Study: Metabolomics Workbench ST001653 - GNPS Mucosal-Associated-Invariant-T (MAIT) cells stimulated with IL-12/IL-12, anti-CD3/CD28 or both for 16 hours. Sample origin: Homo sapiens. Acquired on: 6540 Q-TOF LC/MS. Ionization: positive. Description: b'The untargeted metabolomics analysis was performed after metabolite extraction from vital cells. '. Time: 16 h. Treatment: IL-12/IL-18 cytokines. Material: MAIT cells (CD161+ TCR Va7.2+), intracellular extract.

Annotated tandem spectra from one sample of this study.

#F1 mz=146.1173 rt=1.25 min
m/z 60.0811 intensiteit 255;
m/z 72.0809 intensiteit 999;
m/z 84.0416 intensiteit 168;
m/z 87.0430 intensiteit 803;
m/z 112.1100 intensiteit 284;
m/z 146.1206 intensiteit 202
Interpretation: Composition C7H16NO2+; not identified further.
Annotated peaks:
- m/z 60.0811 C3H10N+ (loss of C4H6O2)
- m/z 72.0809 C4H10N+ (loss of C3H6O2)
- m/z 87.0430 C4H7O2+ (loss of C3H9N)

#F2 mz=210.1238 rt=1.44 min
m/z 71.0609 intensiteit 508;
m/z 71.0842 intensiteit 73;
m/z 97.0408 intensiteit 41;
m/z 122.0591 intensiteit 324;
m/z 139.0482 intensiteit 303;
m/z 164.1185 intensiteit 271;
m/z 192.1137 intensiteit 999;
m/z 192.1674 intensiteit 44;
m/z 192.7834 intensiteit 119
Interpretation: Ion C10H16N3O2+, likely [M+H]+ of C10H15N3O2; structure open.
Annotated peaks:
- m/z 71.0609 C3H7N2+ (loss of C7H9NO2)
- m/z 122.0591 C7H8NO+ (loss of C3H8N2O)
- m/z 164.1185 C9H14N3+ (loss of CH2O2)
- m/z 192.1137 C10H14N3O+ (loss of H2O)

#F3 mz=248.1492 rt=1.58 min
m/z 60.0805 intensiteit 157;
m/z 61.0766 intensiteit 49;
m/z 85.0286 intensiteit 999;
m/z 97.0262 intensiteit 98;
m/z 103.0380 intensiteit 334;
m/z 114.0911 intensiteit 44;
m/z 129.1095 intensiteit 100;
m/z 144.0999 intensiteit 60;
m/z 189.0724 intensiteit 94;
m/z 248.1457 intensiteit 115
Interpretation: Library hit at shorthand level: CAR 4:0;O | C11H21NO5 | [M+H]+.
Annotated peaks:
- m/z 60.0805 C3H10N+ (loss of C8H12O5)
- m/z 85.0286 C4H5O2+ (loss of C7H17NO3)
- m/z 103.0380 C4H7O3+ (loss of C7H15NO2)

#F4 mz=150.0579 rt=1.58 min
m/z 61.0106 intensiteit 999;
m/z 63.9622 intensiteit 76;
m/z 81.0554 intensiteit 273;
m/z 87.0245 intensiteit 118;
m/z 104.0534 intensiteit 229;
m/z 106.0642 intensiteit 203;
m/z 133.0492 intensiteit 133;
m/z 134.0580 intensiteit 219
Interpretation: Ion C5H12NO2S+, likely [M+H]+ of C5H11NO2S; structure open. Class: Carboxylic acids and derivatives.
Structure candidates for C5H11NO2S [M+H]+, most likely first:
- Methionine, CSCCC(N)C(=O)O, p=0.27
- 2-(2-sulfanylethylamino)propanoic acid, CC(NCCS)C(=O)O, p=0.05
- other, p=0.68
Annotated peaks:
- m/z 61.0106 C2H5S+ (loss of C3H7NO2)
- m/z 104.0534 C4H10NS+ (loss of CH2O2)

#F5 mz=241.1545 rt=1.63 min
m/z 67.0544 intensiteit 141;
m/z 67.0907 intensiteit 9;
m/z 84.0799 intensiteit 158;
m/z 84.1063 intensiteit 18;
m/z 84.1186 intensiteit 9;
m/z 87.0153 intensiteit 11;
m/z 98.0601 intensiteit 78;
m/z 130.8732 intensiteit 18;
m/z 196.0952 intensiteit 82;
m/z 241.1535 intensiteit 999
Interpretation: Composition C12H21N2O3+; not identified further.
Annotated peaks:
- m/z 67.0544 C5H7+ (loss of C7H14N2O3)
- m/z 84.0799 C5H10N+ (loss of C7H11NO3)
- m/z 98.0601 C5H8NO+ (loss of C7H13NO2)
- m/z 241.1535 C12H21N2O3+ precursor

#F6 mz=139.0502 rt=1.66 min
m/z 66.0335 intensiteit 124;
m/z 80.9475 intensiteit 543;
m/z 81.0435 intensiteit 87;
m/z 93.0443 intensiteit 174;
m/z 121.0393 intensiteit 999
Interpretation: Ion C6H7N2O2+, likely [M+H]+ of C6H6N2O2; structure open.
Structure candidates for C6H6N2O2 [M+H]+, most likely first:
- Urocanic acid, O=C(O)C=Cc1cnc[nH]1, p=0.42
- 2-(1H-pyrimidin-6-ylidene)acetic acid, O=C(O)C=C1C=CN=CN1, p=0.10
- N=C1N=CC=CC1C(=O)O (in silico), p=0.05
- other, p=0.43
Annotated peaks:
- m/z 66.0335 C4H4N+ (loss of C2H3NO2)
- m/z 93.0443 C5H5N2+ (loss of CH2O2)
- m/z 121.0393 C6H5N2O+ (loss of H2O)

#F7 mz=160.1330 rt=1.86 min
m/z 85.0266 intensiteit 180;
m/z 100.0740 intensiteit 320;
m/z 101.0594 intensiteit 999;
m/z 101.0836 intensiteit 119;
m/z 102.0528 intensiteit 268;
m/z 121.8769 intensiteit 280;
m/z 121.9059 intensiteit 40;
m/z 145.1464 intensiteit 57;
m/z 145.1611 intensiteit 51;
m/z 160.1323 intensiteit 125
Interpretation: Composition C8H18NO2+; not identified further.
Annotated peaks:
- m/z 101.0594 C5H9O2+ (loss of C3H9N)
- m/z 160.1323 C8H18NO2+ precursor

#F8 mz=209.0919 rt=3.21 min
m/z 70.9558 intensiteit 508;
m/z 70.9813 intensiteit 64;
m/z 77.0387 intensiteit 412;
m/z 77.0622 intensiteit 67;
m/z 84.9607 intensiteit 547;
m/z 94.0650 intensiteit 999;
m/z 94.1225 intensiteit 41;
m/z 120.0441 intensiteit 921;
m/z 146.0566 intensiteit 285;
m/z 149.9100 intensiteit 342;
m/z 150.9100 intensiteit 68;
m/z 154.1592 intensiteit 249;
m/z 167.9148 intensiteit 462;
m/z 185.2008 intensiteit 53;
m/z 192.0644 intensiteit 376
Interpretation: Ion C10H13N2O3+, likely [M+H]+ of C10H12N2O3; structure open.
Structure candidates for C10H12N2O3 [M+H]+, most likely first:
- Kynurenine, Nc1ccccc1C(=O)CC(N)C(=O)O, p=0.44
- other, p=0.56
Annotated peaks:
- m/z 77.0387 C6H5+ (loss of C4H8N2O3)
- m/z 94.0650 C6H8N+ (loss of C4H5NO3)
- m/z 120.0441 C7H6NO+ (loss of C3H7NO2)
- m/z 192.0644 C10H10NO3+ (loss of NH3)

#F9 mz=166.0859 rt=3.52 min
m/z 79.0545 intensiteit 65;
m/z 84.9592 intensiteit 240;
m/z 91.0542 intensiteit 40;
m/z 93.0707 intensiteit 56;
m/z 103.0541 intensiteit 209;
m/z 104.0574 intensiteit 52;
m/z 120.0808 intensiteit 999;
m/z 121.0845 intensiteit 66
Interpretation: Neutral formula C9H11NO2 ([M+H]+); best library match Phenylalanine, SMILES NC(Cc1ccccc1)C(=O)O. (Carboxylic acids and derivatives).
Annotated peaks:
- m/z 79.0545 C6H7+ (piece *c1ccccc1)
- m/z 91.0542 C7H7+ benzyl/tropylium
- m/z 93.0707 C7H9+ (piece *Cc1ccccc1)
- m/z 103.0541 C8H7+ (loss of CH5NO2)
- m/z 120.0808 C8H10N+ phenylalanine immonium

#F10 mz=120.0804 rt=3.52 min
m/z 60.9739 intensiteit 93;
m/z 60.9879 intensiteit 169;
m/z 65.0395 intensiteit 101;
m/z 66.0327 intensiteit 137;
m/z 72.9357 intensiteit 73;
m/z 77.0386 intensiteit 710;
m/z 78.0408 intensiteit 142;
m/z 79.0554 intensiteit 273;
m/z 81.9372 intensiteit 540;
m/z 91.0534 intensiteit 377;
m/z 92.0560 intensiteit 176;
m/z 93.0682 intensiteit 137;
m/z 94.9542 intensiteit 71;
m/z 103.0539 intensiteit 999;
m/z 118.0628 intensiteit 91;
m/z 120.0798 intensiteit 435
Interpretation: Composition C8H10N+; not identified further. Possibly formed in the source.
Annotated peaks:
- m/z 77.0386 C6H5+ (loss of C2H5N)
- m/z 91.0534 C7H7+ (loss of CH3N)
- m/z 103.0539 C8H7+ (loss of NH3)
- m/z 120.0798 C8H10N+ precursor

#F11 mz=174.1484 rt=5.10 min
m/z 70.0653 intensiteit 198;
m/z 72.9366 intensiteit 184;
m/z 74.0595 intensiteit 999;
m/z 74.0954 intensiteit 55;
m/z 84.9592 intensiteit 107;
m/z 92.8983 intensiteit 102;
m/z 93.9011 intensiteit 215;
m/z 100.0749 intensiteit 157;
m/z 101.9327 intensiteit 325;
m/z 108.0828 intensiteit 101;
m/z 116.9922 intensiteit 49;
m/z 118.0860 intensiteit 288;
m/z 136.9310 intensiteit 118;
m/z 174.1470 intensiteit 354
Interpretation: Ion C9H20NO2+, likely [M+H]+ of C9H19NO2; structure open.
Structure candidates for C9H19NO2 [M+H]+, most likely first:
- CC1(C)CC(O)CC(C)(C)N1O, p=0.43
- 3,3,7,7-tetramethyloxazepan-5-ol, CC1(C)CC(O)CC(C)(C)ON1, p=0.03
- other, p=0.54
Annotated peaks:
- m/z 70.0653 C4H8N+ (loss of C5H12O2)
- m/z 74.0595 C3H8NO+ (loss of C6H12O)
- m/z 74.0954 C4H12N+ (loss of C5H8O2)
- m/z 100.0749 C5H10NO+ (loss of C4H10O)
- m/z 118.0860 C5H12NO2+ (loss of C4H8)
- m/z 174.1470 C9H20NO2+ precursor

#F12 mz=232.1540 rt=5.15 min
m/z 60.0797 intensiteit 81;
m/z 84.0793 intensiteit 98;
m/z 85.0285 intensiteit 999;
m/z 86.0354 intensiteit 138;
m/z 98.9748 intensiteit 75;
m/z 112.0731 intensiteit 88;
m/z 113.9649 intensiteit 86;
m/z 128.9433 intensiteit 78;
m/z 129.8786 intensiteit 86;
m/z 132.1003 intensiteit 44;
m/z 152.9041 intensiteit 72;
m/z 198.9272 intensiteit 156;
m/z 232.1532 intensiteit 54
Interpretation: acylcarnitine; CAR 4:0; C11H21NO4; [M+H]+.
Annotated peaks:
- m/z 60.0797 C3H10N+ (loss of C8H12O4)
- m/z 85.0285 C4H5O2+ (loss of C7H17NO2)
- m/z 232.1532 C11H22NO4+ precursor

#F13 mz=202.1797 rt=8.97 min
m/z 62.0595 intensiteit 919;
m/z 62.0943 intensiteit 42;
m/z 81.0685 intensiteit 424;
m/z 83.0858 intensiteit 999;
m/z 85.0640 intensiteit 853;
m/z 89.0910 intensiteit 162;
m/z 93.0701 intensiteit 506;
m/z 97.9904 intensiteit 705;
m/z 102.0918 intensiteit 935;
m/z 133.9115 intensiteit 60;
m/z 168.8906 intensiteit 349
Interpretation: Composition C11H24NO2+; not identified further.
Structure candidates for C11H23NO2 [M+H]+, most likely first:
- 4-Hydroxy-1-(2-hydroxyethyl)-2,2,6,6-tetramethylpiperidine, CC1(C)CC(O)CC(C)(C)N1CCO, p=0.17
- other, p=0.83
Annotated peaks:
- m/z 62.0595 C2H8NO+ (loss of C9H16O)
- m/z 83.0858 C6H11+ (loss of C5H13NO2)
- m/z 85.0640 C5H9O+ (loss of C6H15NO)
- m/z 93.0701 C7H9+ (loss of C4H15NO2)
- m/z 102.0918 C5H12NO+ (loss of C6H12O)

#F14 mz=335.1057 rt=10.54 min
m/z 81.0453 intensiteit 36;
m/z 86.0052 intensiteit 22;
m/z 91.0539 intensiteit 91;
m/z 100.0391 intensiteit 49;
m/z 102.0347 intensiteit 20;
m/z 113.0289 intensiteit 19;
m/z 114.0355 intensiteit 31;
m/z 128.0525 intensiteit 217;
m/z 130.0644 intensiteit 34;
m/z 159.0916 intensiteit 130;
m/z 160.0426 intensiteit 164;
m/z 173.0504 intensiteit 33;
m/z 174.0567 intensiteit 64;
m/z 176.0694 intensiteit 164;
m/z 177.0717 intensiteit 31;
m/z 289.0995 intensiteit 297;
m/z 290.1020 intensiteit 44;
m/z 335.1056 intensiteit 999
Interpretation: Level 3: C16H18N2O4S | [M+H]+ | Penicillin G or isomer | C1(C)(C)SC2C(NC(=O)Cc3ccccc3)C(=O)N2C1C(=O)O. Belongs to Carboxylic acids and derivatives.
Annotated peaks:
- m/z 100.0391 C4H6NO2+
- m/z 128.0525 C6H10NS+
- m/z 159.0916 C10H11N2+ (loss of C6H8O4S)
- m/z 160.0426 C6H10NO2S+ (loss of C10H9NO2)
- m/z 176.0694 C10H10NO2+ (loss of C6H9NO2S)
- m/z 289.0995 C15H17N2O2S+ (loss of CH2O2)
- m/z 335.1056 C16H19N2O4S+ precursor

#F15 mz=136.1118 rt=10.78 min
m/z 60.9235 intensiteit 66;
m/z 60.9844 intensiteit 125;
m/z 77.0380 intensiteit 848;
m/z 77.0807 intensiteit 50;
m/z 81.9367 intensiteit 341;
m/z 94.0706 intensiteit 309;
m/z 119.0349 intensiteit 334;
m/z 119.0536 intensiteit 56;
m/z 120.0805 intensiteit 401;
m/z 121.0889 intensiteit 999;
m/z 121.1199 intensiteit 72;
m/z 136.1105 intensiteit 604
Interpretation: Composition C9H14N+; not identified further.
Annotated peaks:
- m/z 77.0380 C6H5+ (loss of C3H9N)
- m/z 120.0805 C8H10N+ (loss of CH4)
- m/z 121.0889 C8H11N+•
- m/z 136.1105 C9H14N+ precursor

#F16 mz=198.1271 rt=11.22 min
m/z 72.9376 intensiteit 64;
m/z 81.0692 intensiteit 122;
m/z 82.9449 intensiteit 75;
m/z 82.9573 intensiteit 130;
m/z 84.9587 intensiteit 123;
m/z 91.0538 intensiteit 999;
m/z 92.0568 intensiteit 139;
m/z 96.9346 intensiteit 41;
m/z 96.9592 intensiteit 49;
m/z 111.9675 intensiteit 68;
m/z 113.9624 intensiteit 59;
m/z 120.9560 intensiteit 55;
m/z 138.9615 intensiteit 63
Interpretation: Composition C14H16N+; not identified further.
Annotated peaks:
- m/z 81.0692 C6H9+ (loss of C8H7N)
- m/z 91.0538 C7H7+ (loss of C7H9N)

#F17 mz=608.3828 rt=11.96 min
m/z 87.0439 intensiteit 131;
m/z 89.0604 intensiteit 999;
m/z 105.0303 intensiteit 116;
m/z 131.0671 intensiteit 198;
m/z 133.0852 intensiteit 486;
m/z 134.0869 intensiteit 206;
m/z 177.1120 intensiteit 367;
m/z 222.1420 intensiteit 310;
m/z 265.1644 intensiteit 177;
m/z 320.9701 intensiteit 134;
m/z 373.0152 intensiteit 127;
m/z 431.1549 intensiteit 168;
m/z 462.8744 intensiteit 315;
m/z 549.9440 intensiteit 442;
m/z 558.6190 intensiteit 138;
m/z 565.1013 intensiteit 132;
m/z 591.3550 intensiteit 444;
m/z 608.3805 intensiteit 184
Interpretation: Best structure, with high confidence: HO-PEG13-OH, OCCOCCOCCOCCOCCOCCOCCOCCOCCOCCOCCOCCOCCO (C26H54O14, [M+NH4]+).
Structure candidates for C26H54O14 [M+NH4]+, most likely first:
- HO-PEG13-OH, OCCOCCOCCOCCOCCOCCOCCOCCOCCOCCOCCOCCOCCO, p=1.00
- other, p=0.00
Annotated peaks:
- m/z 87.0439 C4H7O2+
- m/z 89.0604 C4H9O2+ (piece *CCOCCO)
- m/z 133.0852 C6H13O3+ (piece *CCOCCOCCO)
- m/z 177.1120 C8H17O4+ (piece *CCOCCOCCOCCO)
- m/z 265.1644 C12H25O6+ (piece *CCOCCOCCOCCOCCOCCO)
- m/z 591.3550 C26H55O14+ (loss of NH3)
- m/z 608.3805 C26H58NO14+ precursor

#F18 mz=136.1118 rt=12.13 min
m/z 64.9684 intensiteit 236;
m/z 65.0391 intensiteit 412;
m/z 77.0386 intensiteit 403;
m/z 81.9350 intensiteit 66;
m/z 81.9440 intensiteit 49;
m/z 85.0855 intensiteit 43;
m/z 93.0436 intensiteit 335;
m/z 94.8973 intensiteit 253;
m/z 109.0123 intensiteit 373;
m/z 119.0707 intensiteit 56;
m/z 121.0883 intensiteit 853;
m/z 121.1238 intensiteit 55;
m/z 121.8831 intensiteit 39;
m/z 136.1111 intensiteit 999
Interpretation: Composition C9H14N+; not identified further.
Annotated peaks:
- m/z 65.0391 C5H5+ (loss of C4H9N)
- m/z 77.0386 C6H5+ (loss of C3H9N)
- m/z 121.0883 C8H11N+•
- m/z 136.1111 C9H14N+ precursor

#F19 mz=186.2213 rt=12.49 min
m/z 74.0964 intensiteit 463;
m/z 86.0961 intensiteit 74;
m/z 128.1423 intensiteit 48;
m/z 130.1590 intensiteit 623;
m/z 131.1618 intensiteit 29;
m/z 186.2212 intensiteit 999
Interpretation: Composition C12H28N+; not identified further. Class: Organonitrogen compounds.
Annotated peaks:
- m/z 74.0964 C4H12N+ (loss of C8H16)
- m/z 86.0961 C5H12N+ (loss of C7H16)
- m/z 128.1423 C8H18N+ (loss of C4H10)
- m/z 130.1590 C8H20N+ (loss of C4H8)
- m/z 186.2212 C12H28N+ precursor

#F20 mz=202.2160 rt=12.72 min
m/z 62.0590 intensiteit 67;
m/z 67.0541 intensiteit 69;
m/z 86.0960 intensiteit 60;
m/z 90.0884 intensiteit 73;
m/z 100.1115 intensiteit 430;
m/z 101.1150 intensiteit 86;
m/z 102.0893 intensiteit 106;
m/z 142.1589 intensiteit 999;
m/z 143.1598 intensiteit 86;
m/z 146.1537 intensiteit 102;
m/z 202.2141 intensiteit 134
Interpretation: Ion C12H28NO+, likely [M+H]+ of C12H27NO; structure open. Class: Organonitrogen compounds.
Structure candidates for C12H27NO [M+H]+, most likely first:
- 4-(dibutylamino)butan-2-ol, CCCCN(CCCC)CCC(C)O (in silico), p=0.11
- other, p=0.89
Annotated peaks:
- m/z 62.0590 C2H8NO+ (loss of C10H20)
- m/z 67.0541 C5H7+ (loss of C7H21NO)
- m/z 86.0960 C5H12N+ (loss of C7H16O)
- m/z 100.1115 C6H14N+ (loss of C6H14O)
- m/z 142.1589 C9H20N+ (loss of C3H8O)
- m/z 146.1537 C8H20NO+ (loss of C4H8)
- m/z 202.2141 C12H28NO+ precursor

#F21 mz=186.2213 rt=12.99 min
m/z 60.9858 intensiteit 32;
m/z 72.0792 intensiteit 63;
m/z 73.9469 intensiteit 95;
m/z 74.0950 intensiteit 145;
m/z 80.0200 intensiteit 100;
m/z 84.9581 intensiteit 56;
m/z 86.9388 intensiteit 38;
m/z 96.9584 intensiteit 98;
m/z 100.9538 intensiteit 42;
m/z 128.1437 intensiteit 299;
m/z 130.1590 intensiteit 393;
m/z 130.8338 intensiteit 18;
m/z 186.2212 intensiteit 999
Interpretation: Composition C12H28N+; not identified further. Class: Organonitrogen compounds.
Annotated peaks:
- m/z 128.1437 C8H18N+ (loss of C4H10)
- m/z 130.1590 C8H20N+ (loss of C4H8)
- m/z 186.2212 C12H28N+ precursor

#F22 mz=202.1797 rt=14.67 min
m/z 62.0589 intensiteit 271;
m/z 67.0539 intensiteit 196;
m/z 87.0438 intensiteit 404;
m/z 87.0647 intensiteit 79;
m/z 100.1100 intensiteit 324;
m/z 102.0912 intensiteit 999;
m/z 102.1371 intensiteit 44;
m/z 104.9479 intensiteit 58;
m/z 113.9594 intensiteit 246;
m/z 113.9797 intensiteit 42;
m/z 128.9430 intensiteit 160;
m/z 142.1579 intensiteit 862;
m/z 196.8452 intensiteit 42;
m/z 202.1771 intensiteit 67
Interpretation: Composition C11H24NO2+; not identified further.
Structure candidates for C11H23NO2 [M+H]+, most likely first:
- 4-Hydroxy-1-(2-hydroxyethyl)-2,2,6,6-tetramethylpiperidine, CC1(C)CC(O)CC(C)(C)N1CCO, p=0.31
- other, p=0.69
Annotated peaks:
- m/z 67.0539 C5H7+ (loss of C6H17NO2)
- m/z 87.0438 C4H7O2+ (loss of C7H17N)
- m/z 102.0912 C5H12NO+ (loss of C6H12O)
- m/z 142.1579 C9H20N+ (loss of C2H4O2)

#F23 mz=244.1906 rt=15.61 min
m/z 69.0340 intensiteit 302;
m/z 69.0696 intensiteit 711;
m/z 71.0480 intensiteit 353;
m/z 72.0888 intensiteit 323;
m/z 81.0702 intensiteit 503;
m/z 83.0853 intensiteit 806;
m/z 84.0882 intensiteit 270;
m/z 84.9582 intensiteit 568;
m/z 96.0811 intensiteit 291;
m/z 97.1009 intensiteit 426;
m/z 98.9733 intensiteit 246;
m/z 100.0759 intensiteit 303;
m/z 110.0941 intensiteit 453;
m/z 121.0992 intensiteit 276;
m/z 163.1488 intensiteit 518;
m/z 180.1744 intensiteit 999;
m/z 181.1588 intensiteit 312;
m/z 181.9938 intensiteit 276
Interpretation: Composition C13H26NO3+; not identified further.
Annotated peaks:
- m/z 69.0340 C4H5O+ (loss of C9H21NO2)
- m/z 69.0696 C5H9+ (loss of C8H17NO3)
- m/z 81.0702 C6H9+ (loss of C7H17NO3)
- m/z 83.0853 C6H11+ (loss of C7H15NO3)
- m/z 96.0811 C6H10N+ (loss of C7H16O3)
- m/z 97.1009 C7H13+ (loss of C6H13NO3)
- m/z 100.0759 C5H10NO+ (loss of C8H16O2)
- m/z 163.1488 C12H19+ (loss of CH7NO3)
- m/z 180.1744 C12H22N+ (loss of CH2O2 + H2O)
- m/z 181.1588 C12H21O+ (loss of CH5NO2)

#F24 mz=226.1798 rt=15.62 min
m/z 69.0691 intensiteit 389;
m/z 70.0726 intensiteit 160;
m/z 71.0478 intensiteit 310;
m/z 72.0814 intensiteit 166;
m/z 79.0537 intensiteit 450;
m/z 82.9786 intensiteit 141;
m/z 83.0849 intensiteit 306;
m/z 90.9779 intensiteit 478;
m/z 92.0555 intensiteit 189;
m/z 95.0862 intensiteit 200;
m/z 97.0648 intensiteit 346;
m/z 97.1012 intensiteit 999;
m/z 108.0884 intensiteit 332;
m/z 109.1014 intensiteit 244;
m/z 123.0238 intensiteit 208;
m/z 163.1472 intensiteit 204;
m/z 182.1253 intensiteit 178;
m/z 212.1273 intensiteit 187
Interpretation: Composition C13H24NO2+; not identified further.
Annotated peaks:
- m/z 69.0691 C5H9+ (loss of C8H15NO2)
- m/z 72.0814 C4H10N+ (loss of C9H14O2)
- m/z 79.0537 C6H7+ (loss of C7H17NO2)
- m/z 83.0849 C6H11+ (loss of C7H13NO2)
- m/z 95.0862 C7H11+ (loss of C6H13NO2)
- m/z 97.0648 C6H9O+ (loss of C7H15NO)
- m/z 97.1012 C7H13+ (loss of C6H11NO2)
- m/z 109.1014 C8H13+ (loss of C5H11NO2)
- m/z 163.1472 C12H19+ (loss of CH5NO2)

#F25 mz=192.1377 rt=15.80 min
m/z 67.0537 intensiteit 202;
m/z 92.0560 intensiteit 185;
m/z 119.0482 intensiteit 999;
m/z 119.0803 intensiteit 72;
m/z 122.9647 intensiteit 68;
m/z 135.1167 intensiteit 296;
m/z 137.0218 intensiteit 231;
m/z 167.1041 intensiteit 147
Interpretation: Composition C12H18NO+; not identified further. Class: Benzene and substituted derivatives.
Annotated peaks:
- m/z 67.0537 C5H7+ (loss of C7H11NO)
- m/z 119.0482 C8H7O+ (loss of C4H11N)
- m/z 135.1167 C10H15+ (loss of C2H3NO)

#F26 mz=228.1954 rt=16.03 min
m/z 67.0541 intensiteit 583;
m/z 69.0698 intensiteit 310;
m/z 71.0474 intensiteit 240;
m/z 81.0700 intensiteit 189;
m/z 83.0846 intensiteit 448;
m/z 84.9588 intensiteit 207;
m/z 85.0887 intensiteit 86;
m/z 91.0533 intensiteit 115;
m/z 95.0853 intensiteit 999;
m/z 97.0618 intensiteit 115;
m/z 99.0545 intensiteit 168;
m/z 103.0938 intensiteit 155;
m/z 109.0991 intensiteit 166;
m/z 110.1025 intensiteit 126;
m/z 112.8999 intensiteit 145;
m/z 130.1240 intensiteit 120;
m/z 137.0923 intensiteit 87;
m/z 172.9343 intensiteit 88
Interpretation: Composition C13H26NO2+; not identified further.
Annotated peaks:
- m/z 67.0541 C5H7+ (loss of C8H19NO2)
- m/z 69.0698 C5H9+ (loss of C8H17NO2)
- m/z 81.0700 C6H9+ (loss of C7H17NO2)
- m/z 83.0846 C6H11+ (loss of C7H15NO2)
- m/z 91.0533 C7H7+ (loss of C6H19NO2)
- m/z 95.0853 C7H11+ (loss of C6H15NO2)

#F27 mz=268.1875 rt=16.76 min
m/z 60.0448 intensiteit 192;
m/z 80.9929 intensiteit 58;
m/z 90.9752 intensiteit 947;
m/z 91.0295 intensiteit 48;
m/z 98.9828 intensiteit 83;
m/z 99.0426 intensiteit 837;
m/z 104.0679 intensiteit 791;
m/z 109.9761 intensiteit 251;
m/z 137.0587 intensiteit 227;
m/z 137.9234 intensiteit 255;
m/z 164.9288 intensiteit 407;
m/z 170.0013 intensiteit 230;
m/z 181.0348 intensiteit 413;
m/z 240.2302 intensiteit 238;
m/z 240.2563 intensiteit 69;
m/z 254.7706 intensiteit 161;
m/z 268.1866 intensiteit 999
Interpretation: Unknown.

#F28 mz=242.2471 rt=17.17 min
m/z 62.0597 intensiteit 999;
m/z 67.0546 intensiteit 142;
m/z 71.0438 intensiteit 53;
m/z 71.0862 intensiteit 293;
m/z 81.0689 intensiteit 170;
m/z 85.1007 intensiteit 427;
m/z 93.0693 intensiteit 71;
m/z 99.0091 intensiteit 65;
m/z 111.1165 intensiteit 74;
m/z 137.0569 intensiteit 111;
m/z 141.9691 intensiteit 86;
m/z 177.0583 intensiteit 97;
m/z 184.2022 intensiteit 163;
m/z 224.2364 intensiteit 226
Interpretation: Composition C15H32NO+; not identified further.
Structure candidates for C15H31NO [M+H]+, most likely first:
- 2-(tridec-1-enylamino)ethanol, CCCCCCCCCCCC=CNCCO, p=0.13
- other, p=0.87
Annotated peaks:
- m/z 62.0597 C2H8NO+ (loss of C13H24)
- m/z 67.0546 C5H7+ (loss of C10H25NO)
- m/z 71.0862 C5H11+ (loss of C10H21NO)
- m/z 81.0689 C6H9+ (loss of C9H23NO)
- m/z 85.1007 C6H13+ (loss of C9H19NO)
- m/z 93.0693 C7H9+ (loss of C8H23NO)
- m/z 111.1165 C8H15+ (loss of C7H17NO)
- m/z 224.2364 C15H30N+ (loss of H2O)

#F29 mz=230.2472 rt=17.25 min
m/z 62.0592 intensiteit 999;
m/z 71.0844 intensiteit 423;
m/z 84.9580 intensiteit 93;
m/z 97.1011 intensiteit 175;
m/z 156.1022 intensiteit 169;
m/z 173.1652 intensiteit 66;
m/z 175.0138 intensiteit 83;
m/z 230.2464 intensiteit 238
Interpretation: Ion C14H32NO+, likely [M+H]+ of C14H31NO; structure open.
Annotated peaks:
- m/z 62.0592 C2H8NO+ (loss of C12H24)
- m/z 71.0844 C5H11+ (loss of C9H21NO)
- m/z 97.1011 C7H13+ (loss of C7H19NO)
- m/z 230.2464 C14H32NO+ precursor
